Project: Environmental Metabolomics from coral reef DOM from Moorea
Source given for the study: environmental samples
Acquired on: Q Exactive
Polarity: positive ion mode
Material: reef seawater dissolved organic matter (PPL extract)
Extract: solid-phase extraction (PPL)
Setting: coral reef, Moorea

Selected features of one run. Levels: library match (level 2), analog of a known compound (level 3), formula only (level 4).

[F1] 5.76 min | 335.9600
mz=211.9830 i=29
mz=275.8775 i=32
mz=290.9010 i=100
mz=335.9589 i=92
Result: Ion formula C11H16Br2NO+; adduct and structure open. Confidence 0.97.
Peak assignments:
  211.9830: C9H9BrO+•
  275.8775: C8H6Br2O+•
  290.9010: C9H9Br2O+ (loss of C2H7N)
  335.9589: precursor

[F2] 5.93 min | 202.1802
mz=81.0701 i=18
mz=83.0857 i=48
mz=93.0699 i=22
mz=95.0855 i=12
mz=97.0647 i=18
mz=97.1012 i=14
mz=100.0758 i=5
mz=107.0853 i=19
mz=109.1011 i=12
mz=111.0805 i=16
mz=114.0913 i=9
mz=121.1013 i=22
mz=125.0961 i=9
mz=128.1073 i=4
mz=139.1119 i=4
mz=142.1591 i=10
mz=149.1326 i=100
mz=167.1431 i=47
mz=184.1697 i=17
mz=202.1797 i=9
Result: Ion formula C11H24NO2+; adduct and structure open. Confidence 1.00.
Peak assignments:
  81.0701: C6H9+ (loss of C5H15NO2)
  83.0857: C6H11+ (loss of C5H13NO2)
  93.0699: C7H9+ (loss of C4H15NO2)
  95.0855: C7H11+ (loss of C4H13NO2)
  97.0647: C6H9O+ (loss of C5H15NO)
  97.1012: C7H13+ (loss of C4H11NO2)
  100.0758: C5H10NO+ (loss of C6H14O)
  107.0853: C8H11+ (loss of C3H13NO2)
  109.1011: C8H13+ (loss of C3H11NO2)
  111.0805: C7H11O+ (loss of C4H13NO)
  114.0913: C6H12NO+ (loss of C5H12O)
  121.1013: C9H13+ (loss of C2H11NO2)
  125.0961: C8H13O+ (loss of C3H11NO)
  128.1073: C7H14NO+ (loss of C4H10O)
  139.1119: C9H15O+ (loss of C2H9NO)
  142.1591: C9H20N+ (loss of C2H4O2)
  149.1326: C11H17+ (loss of 2 H2O + NH3)
  167.1431: C11H19O+ (loss of H2O + NH3)
  184.1697: C11H22NO+ (loss of H2O)
  202.1797: precursor

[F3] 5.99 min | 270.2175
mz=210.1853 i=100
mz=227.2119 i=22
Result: Likely formula C14H27N3O2 ([M+H]+, ion C14H28N3O2+). Confidence 0.89.
Peak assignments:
  210.1853: C13H24NO+ (loss of CH4N2O)
  227.2119: C13H27N2O+ (loss of HNCO)

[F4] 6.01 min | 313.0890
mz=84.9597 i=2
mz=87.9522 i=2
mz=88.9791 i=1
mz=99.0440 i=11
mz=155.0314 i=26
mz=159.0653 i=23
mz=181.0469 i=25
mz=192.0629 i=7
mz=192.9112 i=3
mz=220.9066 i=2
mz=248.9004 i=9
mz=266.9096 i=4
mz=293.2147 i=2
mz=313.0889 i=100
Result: Likely formula C12H18O8 ([M+Na]+, ion C12H18NaO8+). Confidence 0.96.
Candidates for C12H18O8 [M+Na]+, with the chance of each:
  COC(=O)CCC(=O)OCCOC(=O)CCC(=O)OC: 0.17
  2-(2-acetyloxypropanoyloxy)ethyl 2-acetyloxypropanoate, CC(=O)OC(C)C(=O)OCCOC(=O)C(C)OC(C)=O: 0.11
  2,3-diacetyloxypropyl 2-acetyloxypropanoate, CC(=O)OCC(COC(=O)C(C)OC(C)=O)OC(C)=O: 0.10
  2-(3-acetyloxypropanoyloxy)ethyl 3-acetyloxypropanoate, CC(=O)OCCC(=O)OCCOC(=O)CCOC(C)=O: 0.09
  something else: 0.53
Peak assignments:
  99.0440: C5H7O2+
  155.0314: C5H8NaO4+ (loss of C7H10O4)
  159.0653: C7H11O4+ (loss of C5H7NaO4)
  181.0469: C7H10NaO4+ (loss of C5H8O4)
  313.0889: precursor

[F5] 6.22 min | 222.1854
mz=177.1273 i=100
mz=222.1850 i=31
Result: Ion formula C14H24NO+; adduct and structure open. Confidence 0.99.
Peak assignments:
  177.1273: C12H17O+ (loss of C2H7N)
  222.1850: precursor

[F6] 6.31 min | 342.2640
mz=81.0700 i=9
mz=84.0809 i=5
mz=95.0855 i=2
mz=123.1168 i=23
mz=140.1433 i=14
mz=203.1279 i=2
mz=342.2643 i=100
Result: Ion formula C19H36NO4+; adduct and structure open. Class: Fatty Acyls. Confidence 1.00.
Peak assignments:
  81.0700: C6H9+
  84.0809: C5H10N+
  95.0855: C7H11+
  123.1168: C9H15+
  140.1433: C9H18N+
  203.1279: C10H19O4+ (loss of C9H17N)
  342.2643: precursor

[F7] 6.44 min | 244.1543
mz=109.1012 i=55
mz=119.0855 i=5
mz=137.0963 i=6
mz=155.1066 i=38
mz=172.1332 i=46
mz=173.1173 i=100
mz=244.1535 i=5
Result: Ion formula C12H22NO4+; adduct and structure open. Confidence 1.00.
Peak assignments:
  109.1012: C8H13+ (loss of C4H9NO4)
  119.0855: C9H11+ (loss of C3H11NO4)
  137.0963: C9H13O+ (loss of C3H9NO3)
  155.1066: C9H15O2+ (loss of C3H7NO2)
  172.1332: C9H18NO2+ (loss of C3H4O2)
  173.1173: C9H17O3+ (loss of C3H5NO)
  244.1535: precursor

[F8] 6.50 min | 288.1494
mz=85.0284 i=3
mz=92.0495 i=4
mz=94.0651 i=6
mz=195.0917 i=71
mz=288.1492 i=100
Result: Likely formula C19H17N3 ([M+H]+, ion C19H18N3+). Confidence 0.94.
Candidates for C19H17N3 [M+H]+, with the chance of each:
  Triphenylguanidine, c1ccc(N=C(Nc2ccccc2)Nc2ccccc2)cc1: 0.12
  something else: 0.88
Peak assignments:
  92.0495: C6H6N+ (loss of C13H12N2)
  94.0651: C6H8N+ (loss of C13H10N2)
  195.0917: C13H11N2+ (loss of C6H7N)
  288.1492: precursor

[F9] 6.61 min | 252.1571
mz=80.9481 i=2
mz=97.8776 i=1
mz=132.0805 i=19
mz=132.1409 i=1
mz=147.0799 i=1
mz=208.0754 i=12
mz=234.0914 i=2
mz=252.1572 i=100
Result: Likely formula C12H23NO3 ([M+Na]+, ion C12H23NNaO3+). Class: Fatty Acyls. This ion alone may not settle the call. Confidence 0.92.
Peak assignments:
  132.0805: C9H10N+ (loss of C3H13NaO3)
  147.0799: C10H11O+ (loss of C2H12NNaO2)
  252.1572: precursor

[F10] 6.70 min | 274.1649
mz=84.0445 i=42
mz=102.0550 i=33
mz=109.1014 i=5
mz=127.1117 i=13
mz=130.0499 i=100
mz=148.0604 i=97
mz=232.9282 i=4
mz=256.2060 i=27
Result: Putatively Glu-C8:0 (C13H23NO5, [M+H]+): CCCCCCCC(=O)NC(CCC(=O)O)C(=O)O.
Peak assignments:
  84.0445: C4H6NO+ (loss of C9H18O4)
  102.0550: C4H8NO2+ (loss of C9H16O3)
  109.1014: C8H13+ (loss of C5H11NO5)
  127.1117: C8H15O+ (loss of C5H9NO4)
  130.0499: C5H8NO3+ (loss of C8H16O2)
  148.0604: C5H10NO4+ (loss of C8H14O)

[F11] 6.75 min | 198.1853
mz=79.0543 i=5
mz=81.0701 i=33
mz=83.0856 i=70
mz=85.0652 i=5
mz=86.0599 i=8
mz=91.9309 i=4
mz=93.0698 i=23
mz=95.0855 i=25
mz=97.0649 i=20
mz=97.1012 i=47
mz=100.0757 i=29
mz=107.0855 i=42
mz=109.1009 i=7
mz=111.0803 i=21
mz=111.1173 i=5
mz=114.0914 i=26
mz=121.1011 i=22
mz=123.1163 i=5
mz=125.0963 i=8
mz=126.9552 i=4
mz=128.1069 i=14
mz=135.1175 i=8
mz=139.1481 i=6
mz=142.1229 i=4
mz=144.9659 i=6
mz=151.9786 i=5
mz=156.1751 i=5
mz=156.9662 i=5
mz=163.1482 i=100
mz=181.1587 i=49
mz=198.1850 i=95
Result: Ion formula C12H24NO+; adduct and structure open. Confidence 1.00.
Peak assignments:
  79.0543: C6H7+ (loss of C6H17NO)
  81.0701: C6H9+ (loss of C6H15NO)
  83.0856: C6H11+ (loss of C6H13NO)
  85.0652: C5H9O+ (loss of C7H15N)
  86.0599: C4H8NO+ (loss of C8H16)
  93.0698: C7H9+ (loss of C5H15NO)
  95.0855: C7H11+ (loss of C5H13NO)
  97.0649: C6H9O+ (loss of C6H15N)
  97.1012: C7H13+ (loss of C5H11NO)
  100.0757: C5H10NO+ (loss of C7H14)
  107.0855: C8H11+ (loss of C4H13NO)
  109.1009: C8H13+ (loss of C4H11NO)
  111.0803: C7H11O+ (loss of C5H13N)
  111.1173: C8H15+ (loss of C4H9NO)
  114.0914: C6H12NO+ (loss of C6H12)
  121.1011: C9H13+ (loss of C3H11NO)
  123.1163: C9H15+ (loss of C3H9NO)
  125.0963: C8H13O+ (loss of C4H11N)
  128.1069: C7H14NO+ (loss of C5H10)
  135.1175: C10H15+ (loss of C2H9NO)
  139.1481: C10H19+ (loss of C2H5NO)
  142.1229: C8H16NO+ (loss of C4H8)
  156.1751: C10H22N+ (loss of C2H2O)
  163.1482: C12H19+ (loss of H2O + NH3)
  181.1587: C12H21O+ (loss of NH3)
  198.1850: precursor

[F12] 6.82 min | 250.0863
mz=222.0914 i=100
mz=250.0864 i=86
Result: Ion formula C16H12NO2+; adduct and structure open. Confidence 0.94.
Candidates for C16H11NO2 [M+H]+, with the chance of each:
  2-[(E)-prop-1-enyl]acridine-1,4-dione, CC=CC1=CC(=O)c2nc3ccccc3cc2C1=O: 0.11
  4-(Phenylamino)naphthalene-1,2-dione, O=C1C=C(Nc2ccccc2)c2ccccc2C1=O: 0.06
  something else: 0.83
Peak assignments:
  222.0914: C15H12NO+ (loss of CO)
  250.0864: precursor

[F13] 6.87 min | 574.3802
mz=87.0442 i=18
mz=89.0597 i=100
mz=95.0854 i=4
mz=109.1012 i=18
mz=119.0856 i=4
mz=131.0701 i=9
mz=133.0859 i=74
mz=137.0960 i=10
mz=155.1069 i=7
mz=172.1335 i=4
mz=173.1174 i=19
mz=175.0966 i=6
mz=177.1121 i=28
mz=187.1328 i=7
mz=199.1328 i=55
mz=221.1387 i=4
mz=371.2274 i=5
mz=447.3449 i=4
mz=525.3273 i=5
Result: Likely formula C26H52O12 ([M+NH4]+, ion C26H56NO12+). Confidence 0.98.
Peak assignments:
  87.0442: C4H7O2+
  89.0597: C4H9O2+
  95.0854: C7H11+
  109.1012: C8H13+
  119.0856: C9H11+
  131.0701: C6H11O3+
  133.0859: C6H13O3+
  137.0960: C9H13O+
  155.1069: C9H15O2+
  172.1335: C9H18NO2+
  173.1174: C9H17O3+
  175.0966: C8H15O4+
  177.1121: C8H17O4+
  187.1328: C10H19O3+
  199.1328: C11H19O3+
  221.1387: C10H21O5+
  371.2274: C16H35O9+
  525.3273: C25H49O11+ (loss of CH7NO)

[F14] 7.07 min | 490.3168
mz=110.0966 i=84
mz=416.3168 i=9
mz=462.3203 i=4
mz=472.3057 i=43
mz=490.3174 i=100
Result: Ion formula C28H44NO6+; adduct and structure open. Confidence 1.00.
Candidates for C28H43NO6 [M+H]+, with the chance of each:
  Borrelidin, CC1CC(C)CC(C)C(O)C(C#N)=CC=CCC(C2CCCC2C(=O)O)OC(=O)CC(O)C(C)C1: 0.14
  something else: 0.86
Peak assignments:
  110.0966: C7H12N+
  416.3168: C26H42NO3+ (loss of C2H2O3)
  462.3203: C27H44NO5+ (loss of CO)
  472.3057: C28H42NO5+ (loss of H2O)
  490.3174: precursor

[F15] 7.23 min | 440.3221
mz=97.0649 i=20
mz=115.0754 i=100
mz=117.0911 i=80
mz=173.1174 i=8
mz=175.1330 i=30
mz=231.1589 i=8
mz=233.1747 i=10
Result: Likely formula C21H42O8 ([M+NH4]+, ion C21H46NO8+). Confidence 0.98.
Candidates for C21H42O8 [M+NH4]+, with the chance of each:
  CC(O)COC(C)COC(C)COC(C)COC(C)COC(C)COCC1CO1 (in silico): 0.13
  something else: 0.87
Peak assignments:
  97.0649: C6H9O+
  115.0754: C6H11O2+
  117.0911: C6H13O2+
  173.1174: C9H17O3+
  175.1330: C9H19O3+
  231.1589: C12H23O4+
  233.1747: C12H25O4+

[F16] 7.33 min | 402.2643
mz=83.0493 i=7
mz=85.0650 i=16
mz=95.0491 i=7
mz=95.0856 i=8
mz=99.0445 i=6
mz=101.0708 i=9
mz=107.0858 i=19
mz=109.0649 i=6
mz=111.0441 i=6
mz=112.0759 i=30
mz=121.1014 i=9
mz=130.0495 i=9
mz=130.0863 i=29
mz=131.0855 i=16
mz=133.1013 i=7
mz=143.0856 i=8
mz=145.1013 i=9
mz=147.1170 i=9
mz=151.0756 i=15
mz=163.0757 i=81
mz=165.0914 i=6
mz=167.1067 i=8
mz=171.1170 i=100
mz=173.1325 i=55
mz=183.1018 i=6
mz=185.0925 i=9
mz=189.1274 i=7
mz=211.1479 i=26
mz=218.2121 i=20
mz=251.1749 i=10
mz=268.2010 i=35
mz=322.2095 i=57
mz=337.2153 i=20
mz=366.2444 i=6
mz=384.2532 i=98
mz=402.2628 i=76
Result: Ion formula C24H36NO4+; adduct and structure open. Confidence 0.99.
Candidates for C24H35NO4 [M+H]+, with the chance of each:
  Aspochalasin D, CC1=CC2C=C(C)C(C)C3C(CC(C)C)N=C(O)C23C(=O)C=CC(O)C(O)CC1: 0.22
  CCC=CC(=O)NC1CC(C)C(CC=C(C)C=CC2CC(C)=CC(=O)O2)OC1C: 0.04
  something else: 0.74
Peak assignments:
  83.0493: C5H7O+
  85.0650: C5H9O+
  95.0491: C6H7O+
  95.0856: C7H11+
  99.0445: C5H7O2+
  107.0858: C8H11+
  109.0649: C7H9O+
  111.0441: C6H7O2+
  112.0759: C6H10NO+
  121.1014: C9H13+
  130.0495: C5H8NO3+
  130.0863: C6H12NO2+
  131.0855: C10H11+
  133.1013: C10H13+
  143.0856: C11H11+
  145.1013: C11H13+
  147.1170: C11H15+
  151.0756: C9H11O2+
  163.0757: C10H11O2+
  165.0914: C10H13O2+
  167.1067: C10H15O2+
  171.1170: C13H15+
  173.1325: C13H17+
  183.1018: C10H15O3+
  189.1274: C13H17O+
  211.1479: C16H19+ (loss of C8H17NO4)
  218.2121: C12H28NO2+ (loss of C12H8O2)
  337.2153: C23H29O2+ (loss of CH7NO2)
  384.2532: C24H34NO3+ (loss of H2O)
  402.2628: precursor

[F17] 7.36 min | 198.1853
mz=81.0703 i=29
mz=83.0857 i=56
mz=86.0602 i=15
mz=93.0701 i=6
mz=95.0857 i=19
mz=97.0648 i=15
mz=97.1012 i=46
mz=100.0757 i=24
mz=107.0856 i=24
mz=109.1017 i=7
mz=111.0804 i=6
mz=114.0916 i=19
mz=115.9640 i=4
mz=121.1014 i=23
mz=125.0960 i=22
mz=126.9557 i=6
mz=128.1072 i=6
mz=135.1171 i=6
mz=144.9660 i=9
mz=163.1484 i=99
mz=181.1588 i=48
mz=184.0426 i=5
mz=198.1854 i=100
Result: Ion formula C12H24NO+; adduct and structure open. Confidence 1.00.
Peak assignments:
  81.0703: C6H9+ (loss of C6H15NO)
  83.0857: C6H11+ (loss of C6H13NO)
  86.0602: C4H8NO+ (loss of C8H16)
  93.0701: C7H9+ (loss of C5H15NO)
  95.0857: C7H11+ (loss of C5H13NO)
  97.0648: C6H9O+ (loss of C6H15N)
  97.1012: C7H13+ (loss of C5H11NO)
  100.0757: C5H10NO+ (loss of C7H14)
  107.0856: C8H11+ (loss of C4H13NO)
  109.1017: C8H13+ (loss of C4H11NO)
  111.0804: C7H11O+ (loss of C5H13N)
  114.0916: C6H12NO+ (loss of C6H12)
  121.1014: C9H13+ (loss of C3H11NO)
  125.0960: C8H13O+ (loss of C4H11N)
  128.1072: C7H14NO+ (loss of C5H10)
  135.1171: C10H15+ (loss of C2H9NO)
  163.1484: C12H19+ (loss of H2O + NH3)
  181.1588: C12H21O+ (loss of NH3)
  198.1854: precursor

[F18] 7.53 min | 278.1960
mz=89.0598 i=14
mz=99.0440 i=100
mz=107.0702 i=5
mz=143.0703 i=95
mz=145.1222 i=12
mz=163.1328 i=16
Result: Likely formula C13H24O5 ([M+NH4]+, ion C13H28NO5+). Confidence 0.99.
Candidates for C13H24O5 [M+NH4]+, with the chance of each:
  2-(2-butoxyethoxy)ethyl 4-oxopentanoate, CCCCOCCOCCOC(=O)CCC(C)=O: 0.40
  something else: 0.60
Peak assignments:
  89.0598: C4H9O2+ (loss of C9H19NO3)
  99.0440: C5H7O2+ (loss of C8H21NO3)
  107.0702: C4H11O3+ (loss of C9H17NO2)
  143.0703: C7H11O3+ (loss of C6H17NO2)
  145.1222: C8H17O2+ (loss of C5H11NO3)
  163.1328: C8H19O3+ (loss of C5H9NO2)
